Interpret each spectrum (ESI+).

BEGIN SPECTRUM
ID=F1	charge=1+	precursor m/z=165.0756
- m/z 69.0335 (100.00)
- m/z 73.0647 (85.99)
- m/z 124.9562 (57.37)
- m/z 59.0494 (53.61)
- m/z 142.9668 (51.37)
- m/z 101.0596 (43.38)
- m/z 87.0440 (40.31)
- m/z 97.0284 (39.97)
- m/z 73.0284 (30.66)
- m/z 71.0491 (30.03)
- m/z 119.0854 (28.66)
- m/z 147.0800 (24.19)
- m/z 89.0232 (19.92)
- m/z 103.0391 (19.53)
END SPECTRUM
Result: Ion C6H13O5+, likely [M+H]+ of C6H12O5; structure open. Eluted at 234 s.
Candidates for C6H12O5 [M+H]+, with the chance of each: 4% 2-o-methylxylose, COC(C=O)C(O)C(O)CO; 3% 3,3,4-trihydroxy-2-methoxypentanal, COC(C=O)C(O)(O)C(C)O; 3% 3-O-Methyl-xylose, COC(C(O)C=O)C(O)CO; 3% COC(C(=O)O)C(O)C(C)O (in silico); 87% other
Peak formulas, by exact mass: m/z 103.0391 C4H7O3+; m/z 101.0596 C5H9O2+; m/z 97.0284 C5H5O2+; m/z 89.0232 C3H5O3+; m/z 87.0440 C4H7O2+; m/z 73.0647 C4H9O+; m/z 73.0284 C3H5O2+; m/z 71.0491 C4H7O+; m/z 69.0335 C4H5O+; m/z 59.0494 C3H7O+

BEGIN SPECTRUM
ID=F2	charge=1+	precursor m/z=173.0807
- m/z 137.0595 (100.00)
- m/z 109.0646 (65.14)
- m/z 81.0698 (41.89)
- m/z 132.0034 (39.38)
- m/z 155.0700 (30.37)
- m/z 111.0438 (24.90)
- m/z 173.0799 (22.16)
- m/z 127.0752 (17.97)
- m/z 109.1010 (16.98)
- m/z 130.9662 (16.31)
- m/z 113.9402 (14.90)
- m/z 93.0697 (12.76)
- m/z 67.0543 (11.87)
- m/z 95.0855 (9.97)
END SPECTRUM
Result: Best ion formula, uncertain: C8H13O4+. Possibly formed in the source. Eluted at 235 s.
Peak formulas, by exact mass: m/z 173.0799 C8H13O4+ precursor; m/z 155.0700 C8H11O3+; m/z 137.0595 C8H9O2+; m/z 127.0752 C7H11O2+; m/z 111.0438 C6H7O2+; m/z 109.0646 C7H9O+; m/z 95.0855 C7H11+; m/z 93.0697 C7H9+; m/z 81.0698 C6H9+; m/z 67.0543 C5H7+

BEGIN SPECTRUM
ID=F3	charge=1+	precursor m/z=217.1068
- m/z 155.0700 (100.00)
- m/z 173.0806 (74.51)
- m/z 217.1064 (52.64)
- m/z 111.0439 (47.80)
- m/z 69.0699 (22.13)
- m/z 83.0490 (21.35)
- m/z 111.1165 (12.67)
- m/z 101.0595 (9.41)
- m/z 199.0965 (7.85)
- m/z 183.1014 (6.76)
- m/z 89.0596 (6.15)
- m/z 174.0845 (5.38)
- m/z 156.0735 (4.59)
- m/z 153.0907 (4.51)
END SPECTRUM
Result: Ion formula C10H17O5+; adduct and structure open. Eluted at 237 s.
Peak formulas, by exact mass: m/z 217.1064 C10H17O5+ precursor; m/z 199.0965 C10H15O4+; m/z 173.0806 C8H13O4+; m/z 155.0700 C8H11O3+; m/z 153.0907 C9H13O2+; m/z 111.1165 C8H15+; m/z 111.0439 C6H7O2+; m/z 101.0595 C5H9O2+; m/z 89.0596 C4H9O2+; m/z 83.0490 C5H7O+; m/z 69.0699 C5H9+

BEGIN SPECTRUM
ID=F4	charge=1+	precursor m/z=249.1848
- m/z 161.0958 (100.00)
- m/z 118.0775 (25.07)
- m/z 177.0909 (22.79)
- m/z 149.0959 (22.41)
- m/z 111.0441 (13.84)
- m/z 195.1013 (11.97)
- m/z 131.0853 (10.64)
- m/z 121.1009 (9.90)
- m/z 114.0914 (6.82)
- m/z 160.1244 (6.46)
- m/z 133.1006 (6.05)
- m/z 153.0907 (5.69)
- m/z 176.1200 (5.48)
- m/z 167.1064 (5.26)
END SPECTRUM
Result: Ion formula C16H25O2+; adduct and structure open. Possibly formed in the source. Eluted at 240 s.
Peak formulas, by exact mass: m/z 177.0909 C11H13O2+; m/z 167.1064 C10H15O2+; m/z 161.0958 C11H13O+; m/z 153.0907 C9H13O2+; m/z 149.0959 C10H13O+; m/z 133.1006 C10H13+; m/z 131.0853 C10H11+; m/z 121.1009 C9H13+; m/z 118.0775 C9H10+•; m/z 111.0441 C6H7O2+

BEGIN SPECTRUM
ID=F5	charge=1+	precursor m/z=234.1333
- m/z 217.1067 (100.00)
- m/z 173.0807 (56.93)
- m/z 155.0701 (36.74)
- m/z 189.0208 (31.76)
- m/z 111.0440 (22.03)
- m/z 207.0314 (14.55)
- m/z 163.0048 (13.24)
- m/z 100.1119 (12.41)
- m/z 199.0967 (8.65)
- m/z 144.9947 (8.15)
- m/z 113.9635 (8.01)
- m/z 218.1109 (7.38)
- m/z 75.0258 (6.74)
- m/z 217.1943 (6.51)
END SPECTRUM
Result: Ion formula C10H20NO5+; adduct and structure open. Eluted at 242 s.
Peak formulas, by exact mass: m/z 217.1067 C10H17O5+; m/z 199.0967 C10H15O4+; m/z 173.0807 C8H13O4+; m/z 155.0701 C8H11O3+; m/z 111.0440 C6H7O2+

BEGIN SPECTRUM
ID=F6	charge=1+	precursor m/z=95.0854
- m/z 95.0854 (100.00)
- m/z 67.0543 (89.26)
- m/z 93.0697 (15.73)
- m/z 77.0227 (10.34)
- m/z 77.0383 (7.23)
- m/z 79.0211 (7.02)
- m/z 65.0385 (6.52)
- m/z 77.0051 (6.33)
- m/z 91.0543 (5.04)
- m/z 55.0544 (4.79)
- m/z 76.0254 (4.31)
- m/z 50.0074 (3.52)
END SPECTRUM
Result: Ion formula C7H11+; adduct and structure open. Eluted at 246 s.
Peak formulas, by exact mass: m/z 95.0854 C7H11+ precursor; m/z 67.0543 C5H7+; m/z 65.0385 C5H5+; m/z 55.0544 C4H7+

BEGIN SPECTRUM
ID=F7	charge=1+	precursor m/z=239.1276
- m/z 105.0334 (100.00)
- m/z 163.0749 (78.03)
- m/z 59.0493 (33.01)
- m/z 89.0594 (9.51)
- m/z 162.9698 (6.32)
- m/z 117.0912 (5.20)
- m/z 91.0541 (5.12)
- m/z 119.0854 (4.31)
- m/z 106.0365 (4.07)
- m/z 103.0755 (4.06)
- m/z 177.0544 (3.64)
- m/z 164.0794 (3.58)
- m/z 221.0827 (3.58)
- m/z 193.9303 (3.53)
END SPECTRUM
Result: Ion C13H19O4+, likely [M+H]+ of C13H18O4; structure open. Eluted at 246 s.
Candidates for C13H18O4 [M+H]+, with the chance of each: 14% 2-[2-(2-methoxyethoxy)ethoxy]-1-phenylethanone, COCCOCCOCC(=O)c1ccccc1; 9% 1-(2-hydroxypropoxy)propan-2-yl benzoate, CC(O)COCC(C)OC(=O)c1ccccc1; 77% other
Peak formulas, by exact mass: m/z 163.0749 C10H11O2+; m/z 119.0854 C9H11+; m/z 117.0912 C6H13O2+; m/z 105.0334 C7H5O+; m/z 103.0755 C5H11O2+; m/z 91.0541 C7H7+; m/z 89.0594 C4H9O2+; m/z 59.0493 C3H7O+

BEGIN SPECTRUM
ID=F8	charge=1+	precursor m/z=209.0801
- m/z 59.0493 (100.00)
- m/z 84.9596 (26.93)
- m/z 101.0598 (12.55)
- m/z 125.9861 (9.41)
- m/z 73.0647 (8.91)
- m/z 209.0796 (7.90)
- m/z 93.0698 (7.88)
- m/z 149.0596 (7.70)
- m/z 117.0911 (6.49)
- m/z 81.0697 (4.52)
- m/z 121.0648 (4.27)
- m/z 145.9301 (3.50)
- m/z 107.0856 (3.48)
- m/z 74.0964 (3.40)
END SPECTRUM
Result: Ion formula C11H13O4+; adduct and structure open. Eluted at 247 s.
Peak formulas, by exact mass: m/z 209.0796 C11H13O4+ precursor; m/z 149.0596 C9H9O2+; m/z 121.0648 C8H9O+; m/z 101.0598 C5H9O2+; m/z 93.0698 C7H9+; m/z 81.0697 C6H9+; m/z 73.0647 C4H9O+; m/z 59.0493 C3H7O+

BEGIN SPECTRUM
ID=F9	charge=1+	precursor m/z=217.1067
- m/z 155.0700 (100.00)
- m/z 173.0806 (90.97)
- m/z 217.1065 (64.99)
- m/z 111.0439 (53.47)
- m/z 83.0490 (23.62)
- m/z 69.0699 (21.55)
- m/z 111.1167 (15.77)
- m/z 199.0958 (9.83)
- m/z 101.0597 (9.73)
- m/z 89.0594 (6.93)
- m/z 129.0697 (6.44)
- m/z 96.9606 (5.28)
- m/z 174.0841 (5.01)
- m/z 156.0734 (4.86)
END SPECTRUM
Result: Ion formula C10H17O5+; adduct and structure open. Eluted at 248 s.
Peak formulas, by exact mass: m/z 217.1065 C10H17O5+ precursor; m/z 199.0958 C10H15O4+; m/z 173.0806 C8H13O4+; m/z 155.0700 C8H11O3+; m/z 111.1167 C8H15+; m/z 111.0439 C6H7O2+; m/z 101.0597 C5H9O2+; m/z 89.0594 C4H9O2+; m/z 83.0490 C5H7O+; m/z 69.0699 C5H9+

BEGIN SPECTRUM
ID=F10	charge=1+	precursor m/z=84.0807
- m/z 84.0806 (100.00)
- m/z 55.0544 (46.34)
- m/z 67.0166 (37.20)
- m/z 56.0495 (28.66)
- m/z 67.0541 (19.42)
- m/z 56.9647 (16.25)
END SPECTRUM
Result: Ion formula C5H10N+; adduct and structure open. Eluted at 251 s.
Peak formulas, by exact mass: m/z 84.0806 C5H10N+ precursor; m/z 67.0541 C5H7+; m/z 56.0495 C3H6N+; m/z 55.0544 C4H7+

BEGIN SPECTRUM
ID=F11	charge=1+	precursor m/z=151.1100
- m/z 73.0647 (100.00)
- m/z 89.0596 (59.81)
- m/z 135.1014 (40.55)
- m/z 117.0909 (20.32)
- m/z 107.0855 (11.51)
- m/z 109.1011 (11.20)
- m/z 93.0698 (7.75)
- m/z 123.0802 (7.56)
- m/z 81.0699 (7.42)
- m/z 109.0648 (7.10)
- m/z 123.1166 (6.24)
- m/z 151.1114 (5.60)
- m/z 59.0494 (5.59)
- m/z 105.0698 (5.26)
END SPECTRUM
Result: Ion formula C10H15O+; adduct and structure open. Eluted at 253 s.
Peak formulas, by exact mass: m/z 151.1114 C10H15O+ precursor; m/z 123.1166 C9H15+; m/z 123.0802 C8H11O+; m/z 109.1011 C8H13+; m/z 109.0648 C7H9O+; m/z 107.0855 C8H11+; m/z 105.0698 C8H9+; m/z 93.0698 C7H9+; m/z 81.0699 C6H9+; m/z 73.0647 C4H9O+; m/z 59.0494 C3H7O+

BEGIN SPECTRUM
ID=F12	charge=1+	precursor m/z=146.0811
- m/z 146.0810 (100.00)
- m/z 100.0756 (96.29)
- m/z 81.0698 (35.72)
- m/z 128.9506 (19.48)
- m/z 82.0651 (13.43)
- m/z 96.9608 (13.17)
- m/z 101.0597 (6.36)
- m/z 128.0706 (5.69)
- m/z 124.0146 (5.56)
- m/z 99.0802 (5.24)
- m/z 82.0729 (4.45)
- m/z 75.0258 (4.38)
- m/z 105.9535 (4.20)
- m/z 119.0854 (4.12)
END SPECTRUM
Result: Ion C6H12NO3+, likely [M+H]+ of C6H11NO3; structure open. Class: Carboxylic acids and derivatives. Eluted at 255 s.
Peak formulas, by exact mass: m/z 146.0810 C6H12NO3+ precursor; m/z 128.0706 C6H10NO2+; m/z 101.0597 C5H9O2+; m/z 100.0756 C5H10NO+; m/z 82.0651 C5H8N+

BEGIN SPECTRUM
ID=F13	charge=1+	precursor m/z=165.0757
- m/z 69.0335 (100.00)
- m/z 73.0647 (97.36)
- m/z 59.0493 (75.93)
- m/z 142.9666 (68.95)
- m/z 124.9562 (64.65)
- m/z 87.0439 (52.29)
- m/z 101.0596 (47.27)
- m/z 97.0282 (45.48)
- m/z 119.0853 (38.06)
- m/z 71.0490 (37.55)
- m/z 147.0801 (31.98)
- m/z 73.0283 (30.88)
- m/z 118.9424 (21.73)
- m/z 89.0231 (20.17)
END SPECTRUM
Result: Ion C6H13O5+, likely [M+H]+ of C6H12O5; structure open. Eluted at 256 s.
Candidates for C6H12O5 [M+H]+, with the chance of each: 4% 2-o-methylxylose, COC(C=O)C(O)C(O)CO; 3% 3,3,4-trihydroxy-2-methoxypentanal, COC(C=O)C(O)(O)C(C)O; 3% 3-O-Methyl-xylose, COC(C(O)C=O)C(O)CO; 3% COC(C(=O)O)C(O)C(C)O (in silico); 87% other
Peak formulas, by exact mass: m/z 101.0596 C5H9O2+; m/z 97.0282 C5H5O2+; m/z 89.0231 C3H5O3+; m/z 87.0439 C4H7O2+; m/z 73.0647 C4H9O+; m/z 73.0283 C3H5O2+; m/z 71.0490 C4H7O+; m/z 69.0335 C4H5O+; m/z 59.0493 C3H7O+

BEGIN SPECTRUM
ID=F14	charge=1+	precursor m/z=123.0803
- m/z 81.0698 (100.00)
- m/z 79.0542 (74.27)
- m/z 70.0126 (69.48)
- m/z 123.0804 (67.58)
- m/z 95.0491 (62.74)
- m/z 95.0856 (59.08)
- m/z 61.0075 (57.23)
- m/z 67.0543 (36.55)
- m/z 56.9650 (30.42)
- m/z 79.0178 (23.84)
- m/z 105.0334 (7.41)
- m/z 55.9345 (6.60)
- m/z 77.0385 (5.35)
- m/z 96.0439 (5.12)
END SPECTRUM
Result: Ion C8H11O+, likely [M+H]+ of C8H10O; structure open. Eluted at 256 s.
Candidates for C8H10O [M+H]+, with the chance of each: 4% 1-Phenylethanol, CC(O)c1ccccc1; 4% 2-Methylbenzyl alcohol, Cc1ccccc1CO; 4% 3-methylbenzyl alcohol, Cc1cccc(CO)c1; 88% other
Peak formulas, by exact mass: m/z 123.0804 C8H11O+ precursor; m/z 95.0856 C7H11+; m/z 95.0491 C6H7O+; m/z 81.0698 C6H9+; m/z 79.0542 C6H7+; m/z 79.0178 C5H3O+; m/z 77.0385 C6H5+; m/z 67.0543 C5H7+

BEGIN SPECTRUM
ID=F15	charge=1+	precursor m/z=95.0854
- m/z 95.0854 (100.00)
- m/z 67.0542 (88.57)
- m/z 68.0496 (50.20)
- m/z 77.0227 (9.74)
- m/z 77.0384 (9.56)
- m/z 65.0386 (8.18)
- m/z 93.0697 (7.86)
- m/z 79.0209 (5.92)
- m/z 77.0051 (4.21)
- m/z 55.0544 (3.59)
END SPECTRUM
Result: Ion formula C7H11+; adduct and structure open. Eluted at 257 s.
Peak formulas, by exact mass: m/z 95.0854 C7H11+ precursor; m/z 67.0542 C5H7+; m/z 65.0386 C5H5+; m/z 55.0544 C4H7+

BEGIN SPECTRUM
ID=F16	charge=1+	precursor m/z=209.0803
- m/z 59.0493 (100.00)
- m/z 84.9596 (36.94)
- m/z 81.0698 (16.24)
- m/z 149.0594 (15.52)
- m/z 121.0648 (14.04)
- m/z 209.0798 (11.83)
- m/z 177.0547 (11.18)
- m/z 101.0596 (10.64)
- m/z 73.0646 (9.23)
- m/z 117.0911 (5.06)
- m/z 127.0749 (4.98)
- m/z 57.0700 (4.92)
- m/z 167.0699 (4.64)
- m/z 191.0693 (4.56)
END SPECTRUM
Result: Ion formula C11H13O4+; adduct and structure open. Eluted at 258 s.
Peak formulas, by exact mass: m/z 209.0798 C11H13O4+ precursor; m/z 191.0693 C11H11O3+; m/z 177.0547 C10H9O3+; m/z 167.0699 C9H11O3+; m/z 149.0594 C9H9O2+; m/z 127.0749 C7H11O2+; m/z 121.0648 C8H9O+; m/z 101.0596 C5H9O2+; m/z 81.0698 C6H9+; m/z 73.0646 C4H9O+; m/z 59.0493 C3H7O+; m/z 57.0700 C4H9+

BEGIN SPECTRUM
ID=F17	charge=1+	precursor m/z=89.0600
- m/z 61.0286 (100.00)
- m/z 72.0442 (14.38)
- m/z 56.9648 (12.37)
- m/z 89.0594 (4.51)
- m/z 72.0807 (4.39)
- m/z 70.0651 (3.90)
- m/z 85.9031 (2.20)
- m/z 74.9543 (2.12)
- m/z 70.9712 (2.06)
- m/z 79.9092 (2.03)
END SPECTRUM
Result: Ion formula C4H9O2+; adduct and structure open. Possibly formed in the source. Eluted at 258 s.
Peak formulas, by exact mass: m/z 89.0594 C4H9O2+ precursor; m/z 61.0286 C2H5O2+

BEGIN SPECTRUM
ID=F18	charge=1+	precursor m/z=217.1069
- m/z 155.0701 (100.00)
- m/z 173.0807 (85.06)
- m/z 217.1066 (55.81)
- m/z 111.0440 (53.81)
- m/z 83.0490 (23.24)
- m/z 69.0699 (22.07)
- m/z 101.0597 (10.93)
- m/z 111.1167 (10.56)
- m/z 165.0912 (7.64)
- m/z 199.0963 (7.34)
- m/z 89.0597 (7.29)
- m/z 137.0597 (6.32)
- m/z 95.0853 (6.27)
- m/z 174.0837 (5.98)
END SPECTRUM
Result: Ion formula C10H17O5+; adduct and structure open. Eluted at 259 s.
Peak formulas, by exact mass: m/z 217.1066 C10H17O5+ precursor; m/z 199.0963 C10H15O4+; m/z 173.0807 C8H13O4+; m/z 155.0701 C8H11O3+; m/z 137.0597 C8H9O2+; m/z 111.1167 C8H15+; m/z 111.0440 C6H7O2+; m/z 101.0597 C5H9O2+; m/z 95.0853 C7H11+; m/z 89.0597 C4H9O2+; m/z 83.0490 C5H7O+; m/z 69.0699 C5H9+

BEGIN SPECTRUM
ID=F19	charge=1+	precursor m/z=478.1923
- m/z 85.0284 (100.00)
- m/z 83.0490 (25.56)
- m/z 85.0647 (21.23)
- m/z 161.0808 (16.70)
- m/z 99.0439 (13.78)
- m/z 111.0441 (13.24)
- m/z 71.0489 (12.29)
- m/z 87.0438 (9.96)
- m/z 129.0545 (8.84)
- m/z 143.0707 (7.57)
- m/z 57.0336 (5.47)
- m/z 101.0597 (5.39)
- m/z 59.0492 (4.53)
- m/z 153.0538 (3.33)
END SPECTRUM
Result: Ion C20H32NO12+, likely [M+NH4]+ of C20H28O12; structure open. Class: Organooxygen compounds. Eluted at 259 s.
Peak formulas, by exact mass: m/z 161.0808 C7H13O4+; m/z 143.0707 C7H11O3+; m/z 129.0545 C6H9O3+; m/z 111.0441 C6H7O2+; m/z 101.0597 C5H9O2+; m/z 99.0439 C5H7O2+; m/z 87.0438 C4H7O2+; m/z 85.0647 C5H9O+; m/z 85.0284 C4H5O2+; m/z 83.0490 C5H7O+; m/z 71.0489 C4H7O+; m/z 59.0492 C3H7O+; m/z 57.0336 C3H5O+

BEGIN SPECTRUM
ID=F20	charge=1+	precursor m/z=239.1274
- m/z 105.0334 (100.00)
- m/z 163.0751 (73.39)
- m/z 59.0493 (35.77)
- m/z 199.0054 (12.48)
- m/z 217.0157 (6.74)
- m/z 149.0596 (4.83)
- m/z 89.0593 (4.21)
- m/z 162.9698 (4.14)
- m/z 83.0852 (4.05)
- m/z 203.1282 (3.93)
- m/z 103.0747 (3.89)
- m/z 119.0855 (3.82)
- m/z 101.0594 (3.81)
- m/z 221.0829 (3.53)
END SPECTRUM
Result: Ion C13H19O4+, likely [M+H]+ of C13H18O4; structure open. Eluted at 262 s.
Candidates for C13H18O4 [M+H]+, with the chance of each: 14% 2-[2-(2-methoxyethoxy)ethoxy]-1-phenylethanone, COCCOCCOCC(=O)c1ccccc1; 9% 1-(2-hydroxypropoxy)propan-2-yl benzoate, CC(O)COCC(C)OC(=O)c1ccccc1; 77% other
Peak formulas, by exact mass: m/z 163.0751 C10H11O2+; m/z 149.0596 C9H9O2+; m/z 105.0334 C7H5O+; m/z 89.0593 C4H9O2+; m/z 83.0852 C6H11+; m/z 59.0493 C3H7O+

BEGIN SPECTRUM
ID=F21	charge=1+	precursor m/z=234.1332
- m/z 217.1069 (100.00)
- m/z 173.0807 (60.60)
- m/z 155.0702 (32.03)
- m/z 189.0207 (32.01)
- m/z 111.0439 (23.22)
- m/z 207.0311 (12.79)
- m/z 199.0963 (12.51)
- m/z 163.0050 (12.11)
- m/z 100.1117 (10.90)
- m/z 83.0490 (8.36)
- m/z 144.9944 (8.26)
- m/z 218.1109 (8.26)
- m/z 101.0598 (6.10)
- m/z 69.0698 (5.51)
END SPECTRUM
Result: Ion formula C10H20NO5+; adduct and structure open. Eluted at 263 s.
Peak formulas, by exact mass: m/z 217.1069 C10H17O5+; m/z 199.0963 C10H15O4+; m/z 173.0807 C8H13O4+; m/z 155.0702 C8H11O3+; m/z 111.0439 C6H7O2+; m/z 101.0598 C5H9O2+; m/z 83.0490 C5H7O+; m/z 69.0698 C5H9+

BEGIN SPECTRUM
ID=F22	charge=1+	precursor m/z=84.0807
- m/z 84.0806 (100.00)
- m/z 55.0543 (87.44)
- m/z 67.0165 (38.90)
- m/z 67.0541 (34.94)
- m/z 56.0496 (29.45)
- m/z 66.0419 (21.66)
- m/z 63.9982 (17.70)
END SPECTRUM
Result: Ion formula C5H10N+; adduct and structure open. Eluted at 265 s.
Peak formulas, by exact mass: m/z 84.0806 C5H10N+ precursor; m/z 67.0541 C5H7+; m/z 56.0496 C3H6N+; m/z 55.0543 C4H7+

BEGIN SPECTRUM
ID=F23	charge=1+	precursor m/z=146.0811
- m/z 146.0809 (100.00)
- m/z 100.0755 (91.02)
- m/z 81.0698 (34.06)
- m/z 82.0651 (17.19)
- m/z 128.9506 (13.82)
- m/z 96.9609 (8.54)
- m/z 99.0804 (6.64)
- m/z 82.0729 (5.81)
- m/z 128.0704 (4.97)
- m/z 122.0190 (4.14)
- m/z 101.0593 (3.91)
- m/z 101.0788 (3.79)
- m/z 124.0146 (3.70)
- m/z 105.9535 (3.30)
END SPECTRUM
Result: Ion C6H12NO3+, likely [M+H]+ of C6H11NO3; structure open. Class: Carboxylic acids and derivatives. Eluted at 266 s.
Peak formulas, by exact mass: m/z 146.0809 C6H12NO3+ precursor; m/z 128.0704 C6H10NO2+; m/z 101.0593 C5H9O2+; m/z 100.0755 C5H10NO+; m/z 82.0651 C5H8N+

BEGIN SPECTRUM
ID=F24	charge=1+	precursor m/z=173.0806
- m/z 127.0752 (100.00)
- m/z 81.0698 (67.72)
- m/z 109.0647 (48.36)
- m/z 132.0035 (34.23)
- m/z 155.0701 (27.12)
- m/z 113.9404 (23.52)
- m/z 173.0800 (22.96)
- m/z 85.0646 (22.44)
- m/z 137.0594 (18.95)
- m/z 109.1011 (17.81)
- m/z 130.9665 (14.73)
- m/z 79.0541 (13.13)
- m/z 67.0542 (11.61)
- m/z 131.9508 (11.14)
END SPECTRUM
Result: Ion formula C8H13O4+; adduct and structure open. Possibly formed in the source. Co-elutes with F21, which gives this ion as a fragment: possibly formed in the source. Eluted at 267 s.
Peak formulas, by exact mass: m/z 173.0800 C8H13O4+ precursor; m/z 155.0701 C8H11O3+; m/z 137.0594 C8H9O2+; m/z 127.0752 C7H11O2+; m/z 109.0647 C7H9O+; m/z 85.0646 C5H9O+; m/z 81.0698 C6H9+; m/z 79.0541 C6H7+; m/z 67.0542 C5H7+

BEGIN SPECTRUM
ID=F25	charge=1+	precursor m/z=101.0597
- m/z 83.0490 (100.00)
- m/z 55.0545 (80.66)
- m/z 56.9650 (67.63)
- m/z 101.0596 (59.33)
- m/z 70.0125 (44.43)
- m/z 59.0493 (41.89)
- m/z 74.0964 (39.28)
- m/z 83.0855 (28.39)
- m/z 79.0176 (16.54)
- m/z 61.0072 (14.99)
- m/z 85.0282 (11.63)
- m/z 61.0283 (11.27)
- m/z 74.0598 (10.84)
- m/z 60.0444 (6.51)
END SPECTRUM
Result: Ion C5H9O2+, likely [M+H]+ of C5H8O2; structure open. Eluted at 269 s.
Candidates for C5H8O2 [M+H]+, with the chance of each: 9% Acetylacetone, CC(=O)CC(C)=O; 6% 3,3-Dimethylacrylic acid, CC(C)=CC(=O)O; 5% Glutaraldehyde, O=CCCCC=O; 5% Gamma-Valerolactone, CC1CCC(=O)O1; 4% 4-Oxopentanal, CC(=O)CCC=O; 71% other
Peak formulas, by exact mass: m/z 101.0596 C5H9O2+ precursor; m/z 85.0282 C4H5O2+; m/z 83.0490 C5H7O+; m/z 61.0283 C2H5O2+; m/z 59.0493 C3H7O+; m/z 55.0545 C4H7+

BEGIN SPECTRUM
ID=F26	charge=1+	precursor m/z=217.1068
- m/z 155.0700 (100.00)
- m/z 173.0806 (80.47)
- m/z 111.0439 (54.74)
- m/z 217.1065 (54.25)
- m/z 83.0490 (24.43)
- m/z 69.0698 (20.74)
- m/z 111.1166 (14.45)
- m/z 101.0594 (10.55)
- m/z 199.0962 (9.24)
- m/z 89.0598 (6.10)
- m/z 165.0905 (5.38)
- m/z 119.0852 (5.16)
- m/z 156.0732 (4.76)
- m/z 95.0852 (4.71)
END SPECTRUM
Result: Ion formula C10H17O5+; adduct and structure open. Eluted at 270 s.
Peak formulas, by exact mass: m/z 217.1065 C10H17O5+ precursor; m/z 199.0962 C10H15O4+; m/z 173.0806 C8H13O4+; m/z 155.0700 C8H11O3+; m/z 119.0852 C9H11+; m/z 111.1166 C8H15+; m/z 111.0439 C6H7O2+; m/z 101.0594 C5H9O2+; m/z 95.0852 C7H11+; m/z 89.0598 C4H9O2+; m/z 83.0490 C5H7O+; m/z 69.0698 C5H9+

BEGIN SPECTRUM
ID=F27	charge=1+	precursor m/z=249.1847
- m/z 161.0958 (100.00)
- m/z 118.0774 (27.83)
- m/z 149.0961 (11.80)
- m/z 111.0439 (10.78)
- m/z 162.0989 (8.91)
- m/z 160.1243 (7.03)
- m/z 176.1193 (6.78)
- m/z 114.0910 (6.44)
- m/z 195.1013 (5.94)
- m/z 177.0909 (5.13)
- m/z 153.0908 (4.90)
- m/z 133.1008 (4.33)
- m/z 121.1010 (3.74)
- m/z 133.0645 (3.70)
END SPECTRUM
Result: Ion formula C16H25O2+; adduct and structure open. Possibly formed in the source. Eluted at 272 s.
Peak formulas, by exact mass: m/z 177.0909 C11H13O2+; m/z 161.0958 C11H13O+; m/z 153.0908 C9H13O2+; m/z 149.0961 C10H13O+; m/z 133.1008 C10H13+; m/z 118.0774 C9H10+•; m/z 111.0439 C6H7O2+

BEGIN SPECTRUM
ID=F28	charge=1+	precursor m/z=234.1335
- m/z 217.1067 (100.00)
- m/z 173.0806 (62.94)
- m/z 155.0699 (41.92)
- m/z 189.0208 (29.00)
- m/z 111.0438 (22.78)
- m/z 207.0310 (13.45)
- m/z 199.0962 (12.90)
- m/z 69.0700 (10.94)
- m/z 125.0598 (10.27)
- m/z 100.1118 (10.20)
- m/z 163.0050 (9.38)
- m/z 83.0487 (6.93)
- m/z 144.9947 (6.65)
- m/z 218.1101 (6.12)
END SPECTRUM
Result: Ion formula C10H20NO5+; adduct and structure open. Eluted at 274 s.
Peak formulas, by exact mass: m/z 217.1067 C10H17O5+; m/z 199.0962 C10H15O4+; m/z 173.0806 C8H13O4+; m/z 155.0699 C8H11O3+; m/z 125.0598 C7H9O2+; m/z 111.0438 C6H7O2+; m/z 83.0487 C5H7O+; m/z 69.0700 C5H9+

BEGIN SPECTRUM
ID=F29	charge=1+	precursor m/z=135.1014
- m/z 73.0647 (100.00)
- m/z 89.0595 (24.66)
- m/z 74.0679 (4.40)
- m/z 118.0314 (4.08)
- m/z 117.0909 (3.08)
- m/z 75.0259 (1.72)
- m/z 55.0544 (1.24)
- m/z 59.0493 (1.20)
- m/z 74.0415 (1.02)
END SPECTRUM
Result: Ion formula C6H15O3+; adduct and structure open. Class: Organooxygen compounds. Eluted at 275 s.
Peak formulas, by exact mass: m/z 89.0595 C4H9O2+; m/z 73.0647 C4H9O+

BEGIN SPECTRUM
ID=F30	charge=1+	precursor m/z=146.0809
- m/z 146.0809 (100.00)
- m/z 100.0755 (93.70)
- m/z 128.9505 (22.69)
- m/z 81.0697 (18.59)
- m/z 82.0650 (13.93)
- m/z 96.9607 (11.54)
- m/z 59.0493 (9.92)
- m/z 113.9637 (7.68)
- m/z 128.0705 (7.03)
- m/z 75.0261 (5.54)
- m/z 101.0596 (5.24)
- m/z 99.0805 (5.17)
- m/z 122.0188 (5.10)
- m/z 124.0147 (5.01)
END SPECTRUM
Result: Ion C6H12NO3+, likely [M+H]+ of C6H11NO3; structure open. Class: Carboxylic acids and derivatives. Eluted at 277 s.
Peak formulas, by exact mass: m/z 146.0809 C6H12NO3+ precursor; m/z 128.0705 C6H10NO2+; m/z 101.0596 C5H9O2+; m/z 100.0755 C5H10NO+; m/z 82.0650 C5H8N+; m/z 59.0493 C3H7O+

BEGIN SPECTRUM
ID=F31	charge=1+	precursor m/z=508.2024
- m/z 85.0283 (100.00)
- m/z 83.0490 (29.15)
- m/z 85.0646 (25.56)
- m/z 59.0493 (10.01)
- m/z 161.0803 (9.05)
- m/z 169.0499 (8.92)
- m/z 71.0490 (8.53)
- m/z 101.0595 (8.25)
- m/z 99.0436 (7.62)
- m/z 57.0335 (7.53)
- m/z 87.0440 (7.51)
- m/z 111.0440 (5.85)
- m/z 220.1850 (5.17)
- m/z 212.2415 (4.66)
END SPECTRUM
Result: Ion C21H34NO13+, likely [M+NH4]+ of C21H30O13; structure open. Eluted at 277 s.
Candidates for C21H30O13 [M+NH4]+, with the chance of each: 11% COC(=O)c1ccc(OC2OC(CO)C(O)C(O)C2OC2OC(C)C(O)C(OC)C2O)c(O)c1; 10% COc1cc(C(=O)O)ccc1OC1OC(CO)C(O)C(O)C1OC1OC(C)C(O)C(OC)C1O (in silico); 79% other
Peak formulas, by exact mass: m/z 169.0499 C8H9O4+; m/z 161.0803 C7H13O4+; m/z 111.0440 C6H7O2+; m/z 101.0595 C5H9O2+; m/z 99.0436 C5H7O2+; m/z 87.0440 C4H7O2+; m/z 85.0646 C5H9O+; m/z 85.0283 C4H5O2+; m/z 83.0490 C5H7O+; m/z 71.0490 C4H7O+; m/z 59.0493 C3H7O+; m/z 57.0335 C3H5O+

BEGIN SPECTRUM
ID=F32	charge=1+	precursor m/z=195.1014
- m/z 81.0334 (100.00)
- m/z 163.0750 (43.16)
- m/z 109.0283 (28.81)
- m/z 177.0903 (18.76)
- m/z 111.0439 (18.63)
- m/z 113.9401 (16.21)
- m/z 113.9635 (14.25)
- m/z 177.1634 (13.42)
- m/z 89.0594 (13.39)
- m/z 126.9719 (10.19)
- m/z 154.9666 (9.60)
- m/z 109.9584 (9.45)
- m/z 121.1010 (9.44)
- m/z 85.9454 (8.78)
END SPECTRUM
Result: Ion formula C11H15O3+; adduct and structure open. Possibly formed in the source. Eluted at 278 s.
Peak formulas, by exact mass: m/z 177.0903 C11H13O2+; m/z 163.0750 C10H11O2+; m/z 121.1010 C9H13+; m/z 111.0439 C6H7O2+; m/z 109.0283 C6H5O2+; m/z 81.0334 C5H5O+

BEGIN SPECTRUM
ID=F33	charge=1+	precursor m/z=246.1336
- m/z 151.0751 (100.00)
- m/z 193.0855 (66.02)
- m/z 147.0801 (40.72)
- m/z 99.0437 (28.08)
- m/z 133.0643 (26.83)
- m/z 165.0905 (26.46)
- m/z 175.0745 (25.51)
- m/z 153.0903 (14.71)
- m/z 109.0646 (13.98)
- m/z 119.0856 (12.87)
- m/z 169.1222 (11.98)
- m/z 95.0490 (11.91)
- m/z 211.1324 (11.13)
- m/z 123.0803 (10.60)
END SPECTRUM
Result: Ion C11H20NO5+, likely [M+NH4]+ of C11H16O5; structure open. Eluted at 279 s.
Peak formulas, by exact mass: m/z 193.0855 C11H13O3+; m/z 175.0745 C11H11O2+; m/z 169.1222 C10H17O2+; m/z 165.0905 C10H13O2+; m/z 153.0903 C9H13O2+; m/z 151.0751 C9H11O2+; m/z 147.0801 C10H11O+; m/z 133.0643 C9H9O+; m/z 123.0803 C8H11O+; m/z 119.0856 C9H11+; m/z 109.0646 C7H9O+; m/z 99.0437 C5H7O2+; m/z 95.0490 C6H7O+

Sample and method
Organisms in the study include: Bacteria, Fungi
Mass spectrometer: Q Exactive Plus
This injection: extract: 50% methanol soak; material: wood shavings extract; method: reverse phase LC-MS/MS, Q Exactive Plus
Study: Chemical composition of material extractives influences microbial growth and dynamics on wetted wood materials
Tags: metabolomics, built environment, wood
